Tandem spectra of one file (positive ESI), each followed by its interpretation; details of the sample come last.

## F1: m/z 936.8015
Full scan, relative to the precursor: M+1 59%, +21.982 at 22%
88.113 999
74.097 573
95.086 119 C7H11+
623.503 106 C41H67O4+
67.055 99 C5H7+
737.281 93
71.086 84 C5H11+
81.070 69 C6H9+
340.299 67
107.085 61 C8H11+
Assignment: The ion is C60H106NO6+. Observed at 15.3 min. Energy setting: 40.

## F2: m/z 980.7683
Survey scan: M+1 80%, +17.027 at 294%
635.502 999 C42H67O4+
91.055 556 C7H7+
79.055 394 C6H7+
81.070 338 C6H9+
93.070 300 C7H9+
105.070 232 C8H9+
131.085 231 C10H11+
95.086 225 C7H11+
117.070 198 C9H9+
695.501 178
119.086 165 C9H11+
88.112 140
107.086 134 C8H11+
69.071 125 C5H9+
129.070 123 C10H9+
121.101 118 C9H13+
133.101 99 C10H13+
143.085 97 C11H11+
Assignment: The ion is C64H102NO6+. Likely class: Glycerolipids. Observed at 15.2 min. Energy setting: 40.

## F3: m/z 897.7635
81.070 999 C6H9+
84.081 940 C5H10N+
102.092 641 C5H12NO+
67.055 597 C5H7+
202.107 486 C9H16NO4+
123.117 394 C9H15+
95.086 381 C7H11+
145.049 378 C6H9O4+
600.502 343 C38H66NO4+
79.055 314 C6H7+
340.321 264 C21H42NO2+
283.263 259 C18H35O2+
93.070 227 C7H9+
311.294 219 C20H39O2+
91.055 211 C7H7+
599.492 208 C38H65NO4+•
368.352 206 C23H46NO2+
602.510 185
Assignment: The ion is C56H101N2O6+. Another ion of the same compound would help confirm this. Observed at 15.4 min. Energy setting: 40.

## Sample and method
Organism or sample type: Mus musculus
MS platform: Thermo Q Exactive Plus Orbitrap
Treatment: transverse aortic constriction
Method: positive ion mode, reversed phase C18
Genotype: Fgf21 floxed control (wild type)
Time: 3 days post-surgery
Material: heart
Sample: surgery: TAC
Project: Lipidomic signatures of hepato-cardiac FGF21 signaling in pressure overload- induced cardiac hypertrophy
